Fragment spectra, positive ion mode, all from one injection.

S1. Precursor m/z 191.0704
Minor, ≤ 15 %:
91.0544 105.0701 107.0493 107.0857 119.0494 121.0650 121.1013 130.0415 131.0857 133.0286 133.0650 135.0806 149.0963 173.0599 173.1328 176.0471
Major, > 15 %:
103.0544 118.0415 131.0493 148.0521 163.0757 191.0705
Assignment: Ion formula C11H11O3+; adduct and structure open. Estimated probability 1.00. Eluted at 500 s.
Peak assignments: 91.0544 C7H7+; 103.0544 C8H7+ (C3H4O3 lost); 105.0701 C8H9+ (C3H2O3 lost); 107.0493 C7H7O+ (C4H4O2 lost); 107.0857 C8H11+ (C3O3 lost); 118.0415 C8H6O+•; 119.0494 C8H7O+ (C3H4O2 lost); 121.0650 C8H9O+ (C3H2O2 lost); 131.0493 C9H7O+ (C2H4O2 lost); 133.0286 C8H5O2+ (C3H6O lost); 133.0650 C9H9O+ (C2H2O2 lost); 135.0806 C9H11O+ (C2O2 lost); 148.0521 C9H8O2+•; 163.0757 C10H11O2+ (CO lost); 173.0599 C11H9O2+ (H2O lost); 176.0471 C10H8O3+•; 191.0705 precursor

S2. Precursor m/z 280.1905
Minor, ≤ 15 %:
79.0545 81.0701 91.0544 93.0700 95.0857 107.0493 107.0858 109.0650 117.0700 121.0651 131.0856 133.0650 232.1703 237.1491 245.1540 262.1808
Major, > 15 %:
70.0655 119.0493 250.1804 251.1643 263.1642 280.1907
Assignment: Ion formula C16H26NO3+; adduct and structure open. Estimated probability 0.93. Eluted at 501 s.
Peak assignments: 70.0655 C4H8N+; 79.0545 C6H7+; 81.0701 C6H9+; 91.0544 C7H7+; 93.0700 C7H9+; 95.0857 C7H11+; 107.0493 C7H7O+; 107.0858 C8H11+; 109.0650 C7H9O+; 117.0700 C9H9+; 119.0493 C8H7O+; 121.0651 C8H9O+; 131.0856 C10H11+; 133.0650 C9H9O+; 232.1703 C15H22NO+ (CH4O2 lost); 237.1491 C14H21O3+ (C2H5N lost); 245.1540 C16H21O2+ (H2O + NH3 lost); 250.1804 C15H24NO2+ (CH2O lost); 251.1643 C15H23O3+ (CH3N lost); 262.1808 C16H24NO2+ (H2O lost); 263.1642 C16H23O3+ (NH3 lost); 280.1907 precursor

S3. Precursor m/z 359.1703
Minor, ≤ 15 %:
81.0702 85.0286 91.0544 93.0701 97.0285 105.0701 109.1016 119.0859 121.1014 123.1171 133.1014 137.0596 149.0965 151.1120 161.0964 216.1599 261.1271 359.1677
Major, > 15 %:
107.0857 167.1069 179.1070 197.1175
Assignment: C17H27O8+; most likely C17H26O8 as [M+H]+. No structure assigned. Estimated probability 0.99. Eluted at 506 s.
Peak assignments: 85.0286 C4H5O2+; 107.0857 C8H11+; 121.1014 C9H13+; 133.1014 C10H13+; 151.1120 C10H15O+; 161.0964 C11H13O+; 167.1069 C10H15O2+; 179.1070 C11H15O2+; 197.1175 C11H17O3+; 359.1677 precursor

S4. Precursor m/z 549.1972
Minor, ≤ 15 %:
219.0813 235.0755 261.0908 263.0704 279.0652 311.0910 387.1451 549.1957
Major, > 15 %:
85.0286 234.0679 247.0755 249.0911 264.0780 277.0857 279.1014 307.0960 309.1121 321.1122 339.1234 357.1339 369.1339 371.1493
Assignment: Ion formula C27H33O12+; adduct and structure open. Estimated probability 0.98. Eluted at 506 s.
Peak assignments: 85.0286 C4H5O2+; 219.0813 C16H11O+; 234.0679 C16H10O2+•; 235.0755 C16H11O2+; 247.0755 C17H11O2+; 249.0911 C17H13O2+; 261.0908 C18H13O2+; 263.0704 C17H11O3+; 264.0780 C17H12O3+•; 277.0857 C18H13O3+; 279.0652 C17H11O4+; 279.1014 C18H15O3+; 307.0960 C19H15O4+; 309.1121 C19H17O4+; 311.0910 C18H15O5+; 321.1122 C20H17O4+; 339.1234 C20H19O5+; 357.1339 C20H21O6+; 369.1339 C21H21O6+; 371.1493 C21H23O6+; 387.1451 C21H23O7+; 549.1957 precursor

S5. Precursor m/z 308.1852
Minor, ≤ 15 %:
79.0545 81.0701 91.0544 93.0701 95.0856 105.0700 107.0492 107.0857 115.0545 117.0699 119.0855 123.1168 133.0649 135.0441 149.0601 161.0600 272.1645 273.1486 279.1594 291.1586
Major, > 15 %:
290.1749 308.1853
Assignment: Ion formula C17H26NO4+; adduct and structure open. Estimated probability 0.97. Eluted at 507 s.
Peak assignments: 79.0545 C6H7+; 81.0701 C6H9+; 91.0544 C7H7+; 93.0701 C7H9+; 95.0856 C7H11+; 105.0700 C8H9+; 107.0492 C7H7O+; 107.0857 C8H11+; 115.0545 C9H7+; 117.0699 C9H9+; 119.0855 C9H11+; 123.1168 C9H15+; 133.0649 C9H9O+; 135.0441 C8H7O2+; 149.0601 C9H9O2+; 161.0600 C10H9O2+; 272.1645 C17H22NO2+ (2 H2O lost); 273.1486 C17H21O3+ (H2O + NH3 lost); 279.1594 C16H23O4+ (CH3N lost); 290.1749 C17H24NO3+ (H2O lost); 291.1586 C17H23O4+ (NH3 lost); 308.1853 precursor

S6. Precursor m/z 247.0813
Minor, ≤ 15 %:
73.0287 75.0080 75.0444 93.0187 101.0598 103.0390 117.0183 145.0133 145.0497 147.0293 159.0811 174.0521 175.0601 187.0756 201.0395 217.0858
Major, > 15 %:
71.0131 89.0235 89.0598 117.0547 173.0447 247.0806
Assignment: C10H15O7+; most likely C10H14O7 as [M+H]+. No structure assigned. Estimated probability 0.83. Eluted at 508 s.
Peak assignments: 71.0131 C3H3O2+; 73.0287 C3H5O2+; 75.0080 C2H3O3+; 89.0235 C3H5O3+; 89.0598 C4H9O2+; 101.0598 C5H9O2+; 103.0390 C4H7O3+; 117.0183 C4H5O4+; 117.0547 C5H9O3+; 145.0133 C5H5O5+; 145.0497 C6H9O4+; 173.0447 C7H9O5+ (C3H6O2 lost); 201.0395 C8H9O6+ (C2H6O lost); 247.0806 precursor
Ranked candidates for C10H14O7 [M+H]+: 0.14 diethyl 5-oxo-1,4-dioxane-2,3-dicarboxylate, CCOC(=O)C1OCC(=O)OC1C(=O)OCC; 0.86 other

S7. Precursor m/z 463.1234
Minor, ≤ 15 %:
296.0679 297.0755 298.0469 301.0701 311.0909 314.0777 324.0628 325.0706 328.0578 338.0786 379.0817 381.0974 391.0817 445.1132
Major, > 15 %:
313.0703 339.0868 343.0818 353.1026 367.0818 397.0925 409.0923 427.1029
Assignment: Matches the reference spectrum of Isoscoparin. Formula C22H22O11, ion [M+H]+, structure COc1cc(-c2cc(=O)c3c(O)c(C4OC(CO)C(O)C(O)C4O)c(O)cc3o2)ccc1O. Eluted at 509 s.
Peak assignments: 297.0755 C17H13O5+; 301.0701 C16H13O6+ (*c1c(O)cc2oc(-c3ccc(O)c(OC)c3)cc(=O)c2c1O); 311.0909 C18H15O5+; 313.0703 C17H13O6+; 325.0706 C18H13O6+; 328.0578 C17H12O7+•; 339.0868 C19H15O6+; 343.0818 C18H15O7+; 353.1026 C20H17O6+; 367.0818 C20H15O7+ (C2H8O4 lost); 379.0817 C21H15O7+ (CH8O4 lost); 381.0974 C21H17O7+ (CH6O4 lost); 391.0817 C22H15O7+ (H8O4 lost); 397.0925 C21H17O8+ (CH6O3 lost); 409.0923 C22H17O8+ (3 H2O lost); 427.1029 C22H19O9+ (2 H2O lost); 445.1132 C22H21O10+ (H2O lost)

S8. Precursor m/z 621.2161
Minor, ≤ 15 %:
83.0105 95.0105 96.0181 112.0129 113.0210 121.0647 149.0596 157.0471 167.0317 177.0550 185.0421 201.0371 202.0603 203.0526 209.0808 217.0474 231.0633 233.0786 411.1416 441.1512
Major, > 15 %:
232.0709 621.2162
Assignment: C28H38NaO14+; most likely C28H38O14 as [M+Na]+. No structure assigned. Estimated probability 0.98. Eluted at 510 s.
Peak assignments: 95.0105 C3H4NaO2+; 113.0210 C3H6NaO3+; 149.0596 C9H9O2+; 185.0421 C6H10NaO5+; 201.0371 C6H10NaO6+; 203.0526 C6H12NaO6+; 217.0474 C10H10NaO4+; 232.0709 C11H13NaO4+•; 233.0786 C11H14NaO4+; 411.1416 C21H24NaO7+; 441.1512 C22H26NaO8+; 621.2162 precursor
Ranked candidates for C28H38O14 [M+Na]+: 0.49 COc1cc(C(OC2OC(CO)C(O)C(O)C2O)C(CO)Oc2c(OC)cc(C=CCO)cc2OC)cc(OC)c1O; 0.10 COc1cc(C(O)C(COC2OC(CO)C(O)C(O)C2O)Oc2c(OC)cc(CC=CO)cc2OC)cc(OC)c1O; 0.04 COc1cc(C(O)C(COC2C(O)OC(CO)C(O)C2O)Oc2c(OC)cc(C=CCO)cc2OC)cc(OC)c1O; 0.37 other

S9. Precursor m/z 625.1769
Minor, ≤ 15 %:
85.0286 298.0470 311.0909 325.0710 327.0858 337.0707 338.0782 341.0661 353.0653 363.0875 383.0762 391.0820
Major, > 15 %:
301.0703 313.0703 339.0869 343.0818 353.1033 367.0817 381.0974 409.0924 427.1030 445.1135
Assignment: Ion formula C28H33O16+; adduct and structure open. Estimated probability 1.00. Eluted at 510 s.
Peak assignments: 85.0286 C4H5O2+; 301.0703 C16H13O6+; 311.0909 C18H15O5+; 313.0703 C17H13O6+; 325.0710 C18H13O6+; 327.0858 C18H15O6+; 337.0707 C19H13O6+; 339.0869 C19H15O6+; 341.0661 C18H13O7+; 343.0818 C18H15O7+; 353.0653 C19H13O7+; 353.1033 C20H17O6+; 367.0817 C20H15O7+; 381.0974 C21H17O7+; 383.0762 C20H15O8+; 427.1030 C22H19O9+; 445.1135 C22H21O10+

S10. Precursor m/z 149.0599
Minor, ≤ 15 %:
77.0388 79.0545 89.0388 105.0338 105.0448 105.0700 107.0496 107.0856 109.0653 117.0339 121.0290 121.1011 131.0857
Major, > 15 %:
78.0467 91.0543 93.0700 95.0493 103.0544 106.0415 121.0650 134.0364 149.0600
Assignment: Ion formula C9H9O2+; adduct and structure open. Estimated probability 1.00. Eluted at 511 s.
Peak assignments: 78.0467 C6H6+•; 79.0545 C6H7+ (C3H2O2 lost); 89.0388 C7H5+ (C2H4O2 lost); 91.0543 C7H7+ (C2H2O2 lost); 93.0700 C7H9+ (C2O2 lost); 95.0493 C6H7O+ (C3H2O lost); 103.0544 C8H7+ (CH2O2 lost); 105.0700 C8H9+ (CO2 lost); 106.0415 C7H6O+•; 107.0496 C7H7O+ (C2H2O lost); 121.0650 C8H9O+ (CO lost); 134.0364 C8H6O2+•; 149.0600 precursor

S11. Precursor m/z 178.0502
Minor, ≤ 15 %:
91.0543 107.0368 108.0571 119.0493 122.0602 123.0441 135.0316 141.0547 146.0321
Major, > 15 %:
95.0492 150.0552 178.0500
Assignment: C9H8NO3+; most likely C9H7NO3 as [M+H]+. No structure assigned. Estimated probability 0.81. Eluted at 516 s.
Peak assignments: 95.0492 C6H7O+ (C3HNO2 lost); 122.0602 C7H8NO+ (C2O2 lost); 135.0316 C7H5NO2+•; 150.0552 C8H8NO2+ (CO lost); 178.0500 precursor
Ranked candidates for C9H7NO3 [M+H]+: 0.18 5-Methoxyisatin, COc1ccc2c(c1)C(=O)C(=O)N2; 0.82 other

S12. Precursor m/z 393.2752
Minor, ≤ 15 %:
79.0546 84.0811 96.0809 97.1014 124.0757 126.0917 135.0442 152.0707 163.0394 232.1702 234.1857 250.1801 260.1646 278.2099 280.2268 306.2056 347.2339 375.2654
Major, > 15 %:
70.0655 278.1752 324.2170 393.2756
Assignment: C22H37N2O4+; most likely C22H36N2O4 as [M+H]+. No structure assigned. Estimated probability 0.96. Eluted at 516 s.
Peak assignments: 70.0655 C4H8N+; 152.0707 C8H10NO2+; 163.0394 C9H7O3+; 232.1702 C15H22NO+; 234.1857 C15H24NO+; 260.1646 C16H22NO2+; 278.1752 C16H24NO3+; 324.2170 C18H30NO4+ (C4H7N lost); 393.2756 precursor

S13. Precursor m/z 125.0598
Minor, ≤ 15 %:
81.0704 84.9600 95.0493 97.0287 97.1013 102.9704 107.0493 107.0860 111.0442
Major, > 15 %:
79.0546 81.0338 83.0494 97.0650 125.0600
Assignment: Level 3: related to the [M+H]+ ion of Benzyl alcohol, OCc1ccccc1, with +O (+15.9949 Da). Formula C7H8O2, [M+H]+. Suggests an extra oxygen (hydroxylated or oxidized form). Eluted at 517 s.
Peak assignments: 79.0546 C6H7+ (CH2O2 lost); 81.0338 C5H5O+ (C2H4O lost); 81.0704 C6H9+ (CO2 lost); 83.0494 C5H7O+ (C2H2O lost); 95.0493 C6H7O+ (CH2O lost); 97.0650 C6H9O+ (CO lost); 107.0493 C7H7O+ (H2O lost); 111.0442 C6H7O2+ (CH2 lost); 125.0600 precursor

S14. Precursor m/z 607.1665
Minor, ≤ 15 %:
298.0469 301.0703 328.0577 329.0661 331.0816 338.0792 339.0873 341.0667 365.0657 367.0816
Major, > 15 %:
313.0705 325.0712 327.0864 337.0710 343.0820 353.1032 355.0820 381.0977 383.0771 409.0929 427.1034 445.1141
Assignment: C28H31O15+; most likely C28H30O15 as [M+H]+. No structure assigned. Estimated probability 0.84. Eluted at 521 s.
Peak assignments: 301.0703 C16H13O6+; 313.0705 C17H13O6+; 325.0712 C18H13O6+; 327.0864 C18H15O6+; 329.0661 C17H13O7+; 331.0816 C17H15O7+; 337.0710 C19H13O6+; 339.0873 C19H15O6+; 341.0667 C18H13O7+; 343.0820 C18H15O7+; 353.1032 C20H17O6+; 355.0820 C19H15O7+; 365.0657 C20H13O7+; 367.0816 C20H15O7+; 381.0977 C21H17O7+; 383.0771 C20H15O8+; 409.0929 C22H17O8+; 427.1034 C22H19O9+; 445.1141 C22H21O10+

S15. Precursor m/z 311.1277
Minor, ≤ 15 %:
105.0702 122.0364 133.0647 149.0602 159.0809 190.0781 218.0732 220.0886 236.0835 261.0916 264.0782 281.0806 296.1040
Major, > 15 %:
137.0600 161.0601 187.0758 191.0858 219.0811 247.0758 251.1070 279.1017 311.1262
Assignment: Unassigned. Eluted at 521 s.

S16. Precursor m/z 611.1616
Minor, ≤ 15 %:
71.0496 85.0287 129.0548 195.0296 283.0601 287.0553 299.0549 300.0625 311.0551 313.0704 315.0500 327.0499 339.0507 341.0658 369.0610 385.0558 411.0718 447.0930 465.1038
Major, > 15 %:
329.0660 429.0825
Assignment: Ion formula C27H31O16+; adduct and structure open. Estimated probability 1.00. Eluted at 522 s.
Peak assignments: 71.0496 C4H7O+; 85.0287 C4H5O2+; 283.0601 C16H11O5+; 299.0549 C16H11O6+; 311.0551 C17H11O6+; 315.0500 C16H11O7+; 329.0660 C17H13O7+; 429.0825 C21H17O10+; 447.0930 C21H19O11+; 465.1038 C21H21O12+

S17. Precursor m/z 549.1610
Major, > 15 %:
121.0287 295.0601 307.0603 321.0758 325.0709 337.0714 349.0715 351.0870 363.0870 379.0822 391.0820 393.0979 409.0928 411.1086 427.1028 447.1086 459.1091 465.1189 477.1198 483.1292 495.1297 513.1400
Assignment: Level 3: related to the [M+H]+ ion of Vicenin 2, O=c1cc(-c2ccc(O)cc2)oc2c(C3OC(CO)C(O)C(O)C3O)c(O)c(C3OC(CO)C(O)C(O)C3O)c(O)c12, with -CH2O2 (-46.0055 Da). Ion C26H29O13+, neutral C26H28O13. The link is tentative. Eluted at 522 s.
Peak assignments: 121.0287 C7H5O2+; 295.0601 C17H11O5+; 307.0603 C18H11O5+; 321.0758 C19H13O5+; 325.0709 C18H13O6+; 337.0714 C19H13O6+; 351.0870 C20H15O6+; 411.1086 C22H19O8+; 427.1028 C22H19O9+; 465.1189 C25H21O9+ (CH8O4 lost); 477.1198 C26H21O9+ (H8O4 lost); 483.1292 C25H23O10+ (CH6O3 lost); 495.1297 C26H23O10+ (3 H2O lost); 513.1400 C26H25O11+ (2 H2O lost)

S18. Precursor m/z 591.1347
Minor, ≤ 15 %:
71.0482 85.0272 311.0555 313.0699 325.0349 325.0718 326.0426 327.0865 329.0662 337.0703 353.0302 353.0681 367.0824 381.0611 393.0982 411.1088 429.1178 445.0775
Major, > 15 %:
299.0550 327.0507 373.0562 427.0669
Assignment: C27H27O15+; most likely C27H26O15 as [M+H]+. No structure assigned. Estimated probability 0.94. Eluted at 522 s.
Peak assignments: 299.0550 C16H11O6+; 311.0555 C17H11O6+; 313.0699 C17H13O6+; 325.0349 C17H9O7+; 325.0718 C18H13O6+; 327.0507 C17H11O7+; 327.0865 C18H15O6+; 329.0662 C17H13O7+; 337.0703 C19H13O6+; 367.0824 C20H15O7+; 373.0562 C18H13O9+; 381.0611 C20H13O8+; 393.0982 C22H17O7+; 411.1088 C22H19O8+; 427.0669 C21H15O10+; 445.0775 C21H17O11+

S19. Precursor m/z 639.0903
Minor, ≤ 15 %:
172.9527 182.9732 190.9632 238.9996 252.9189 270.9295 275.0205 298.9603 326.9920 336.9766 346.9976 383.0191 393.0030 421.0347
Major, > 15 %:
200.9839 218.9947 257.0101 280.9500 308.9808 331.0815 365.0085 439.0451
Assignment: Unassigned. Eluted at 523 s.

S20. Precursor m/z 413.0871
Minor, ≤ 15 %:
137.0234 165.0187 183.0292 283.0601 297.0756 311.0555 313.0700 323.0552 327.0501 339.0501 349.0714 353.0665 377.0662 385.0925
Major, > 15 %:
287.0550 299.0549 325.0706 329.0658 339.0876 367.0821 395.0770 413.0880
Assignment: Ion formula C21H17O9+; adduct and structure open. Estimated probability 0.99. Eluted at 524 s.
Peak assignments: 137.0234 C7H5O3+; 165.0187 C8H5O4+; 183.0292 C8H7O5+; 283.0601 C16H11O5+; 287.0550 C15H11O6+; 297.0756 C17H13O5+; 299.0549 C16H11O6+; 311.0555 C17H11O6+; 313.0700 C17H13O6+; 323.0552 C18H11O6+ (C3H6O3 lost); 325.0706 C18H13O6+ (C3H4O3 lost); 327.0501 C17H11O7+ (C4H6O2 lost); 329.0658 C17H13O7+ (C4H4O2 lost); 339.0501 C18H11O7+ (C3H6O2 lost); 339.0876 C19H15O6+ (C2H2O3 lost); 349.0714 C20H13O6+ (CH2O2 + H2O lost); 353.0665 C19H13O7+ (C2H4O2 lost); 367.0821 C20H15O7+ (CH2O2 lost); 377.0662 C21H13O7+ (2 H2O lost); 385.0925 C20H17O8+ (CO lost); 395.0770 C21H15O8+ (H2O lost); 413.0880 precursor

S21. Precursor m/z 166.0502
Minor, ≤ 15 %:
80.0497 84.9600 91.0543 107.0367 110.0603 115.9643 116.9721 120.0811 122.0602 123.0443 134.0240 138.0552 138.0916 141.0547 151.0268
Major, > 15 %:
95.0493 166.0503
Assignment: [M+H]+ of C8H7NO3. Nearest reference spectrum Coixol, c1c(OC)ccc2[nH]c(=O)oc12; the fit is partial, so an isomer is as likely. Eluted at 525 s.
Peak assignments: 95.0493 C6H7O+ (C2HNO2 lost); 110.0603 C6H8NO+ (C2O2 lost); 122.0602 C7H8NO+ (CO2 lost); 123.0443 C7H7O2+ (HNCO lost); 138.0552 C7H8NO2+ (CO lost); 151.0268 C7H5NO3+•; 166.0503 precursor

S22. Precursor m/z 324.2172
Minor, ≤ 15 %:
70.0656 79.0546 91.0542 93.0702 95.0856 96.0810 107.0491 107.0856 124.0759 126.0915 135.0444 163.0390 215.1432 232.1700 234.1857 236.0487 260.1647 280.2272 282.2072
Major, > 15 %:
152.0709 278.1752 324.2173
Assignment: Ion formula C18H30NO4+; adduct and structure open. Estimated probability 0.98. Eluted at 526 s.
Peak assignments: 70.0656 C4H8N+; 79.0546 C6H7+; 91.0542 C7H7+; 93.0702 C7H9+; 95.0856 C7H11+; 96.0810 C6H10N+; 107.0491 C7H7O+; 107.0856 C8H11+; 124.0759 C7H10NO+; 126.0915 C7H12NO+; 135.0444 C8H7O2+; 152.0709 C8H10NO2+; 163.0390 C9H7O3+; 215.1432 C15H19O+; 232.1700 C15H22NO+ (C3H8O3 lost); 234.1857 C15H24NO+ (C3H6O3 lost); 260.1647 C16H22NO2+ (C2H8O2 lost); 278.1752 C16H24NO3+ (C2H6O lost); 280.2272 C17H30NO2+ (CO2 lost); 282.2072 C16H28NO3+ (C2H2O lost); 324.2173 precursor

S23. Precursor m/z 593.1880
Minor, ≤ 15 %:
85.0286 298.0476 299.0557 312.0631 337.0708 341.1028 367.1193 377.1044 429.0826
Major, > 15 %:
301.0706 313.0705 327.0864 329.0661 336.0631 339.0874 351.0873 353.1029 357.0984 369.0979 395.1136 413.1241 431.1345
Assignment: C28H33O14+; most likely C28H32O14 as [M+H]+. No structure assigned. Estimated probability 1.00. Eluted at 527 s.
Peak assignments: 85.0286 C4H5O2+; 298.0476 C16H10O6+•; 299.0557 C16H11O6+; 301.0706 C16H13O6+; 313.0705 C17H13O6+; 327.0864 C18H15O6+; 329.0661 C17H13O7+; 336.0631 C19H12O6+•; 337.0708 C19H13O6+; 339.0874 C19H15O6+; 341.1028 C19H17O6+; 351.0873 C20H15O6+; 353.1029 C20H17O6+; 357.0984 C19H17O7+; 367.1193 C21H19O6+; 369.0979 C20H17O7+; 395.1136 C22H19O7+; 413.1241 C22H21O8+; 429.0826 C21H17O10+; 431.1345 C22H23O9+

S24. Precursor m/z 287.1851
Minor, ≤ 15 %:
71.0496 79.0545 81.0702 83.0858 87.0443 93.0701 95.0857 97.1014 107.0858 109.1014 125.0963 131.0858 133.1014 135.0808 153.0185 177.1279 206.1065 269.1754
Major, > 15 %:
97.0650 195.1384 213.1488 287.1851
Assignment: Ion formula C15H27O5+; adduct and structure open. Estimated probability 0.98. Eluted at 529 s.
Peak assignments: 71.0496 C4H7O+; 79.0545 C6H7+; 81.0702 C6H9+; 83.0858 C6H11+; 87.0443 C4H7O2+; 93.0701 C7H9+; 95.0857 C7H11+; 97.0650 C6H9O+; 97.1014 C7H13+; 107.0858 C8H11+; 109.1014 C8H13+; 125.0963 C8H13O+; 131.0858 C10H11+; 133.1014 C10H13+; 135.0808 C9H11O+; 177.1279 C12H17O+; 195.1384 C12H19O2+ (C3H8O3 lost); 213.1488 C12H21O3+ (C3H6O2 lost); 269.1754 C15H25O4+ (H2O lost); 287.1851 precursor

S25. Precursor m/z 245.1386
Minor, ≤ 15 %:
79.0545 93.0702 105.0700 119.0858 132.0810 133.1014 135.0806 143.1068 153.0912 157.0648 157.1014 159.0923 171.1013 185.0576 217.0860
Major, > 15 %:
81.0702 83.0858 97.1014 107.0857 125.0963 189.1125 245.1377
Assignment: Ion formula C12H21O5+; adduct and structure open. Estimated probability 1.00. Eluted at 530 s.
Peak assignments: 79.0545 C6H7+; 81.0702 C6H9+; 83.0858 C6H11+; 93.0702 C7H9+; 97.1014 C7H13+; 105.0700 C8H9+; 107.0857 C8H11+; 119.0858 C9H11+; 125.0963 C8H13O+; 133.1014 C10H13+; 135.0806 C9H11O+; 143.1068 C8H15O2+; 153.0912 C9H13O2+ (C3H8O3 lost); 157.0648 C11H9O+ (CH12O4 lost); 171.1013 C9H15O3+ (C3H6O2 lost); 189.1125 C9H17O4+ (C3H4O lost); 245.1377 precursor

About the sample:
Organism listed for the study: Solanum lycopersicum
Mass spectrometer: Q Exactive
Run details: extract: methanol-water (1:1); material: soil; method: Scherzo column, positive ESI, Q Exactive
Data set: Tomato Endophyte Positive Mode
Tags: Tomato, Endophyte
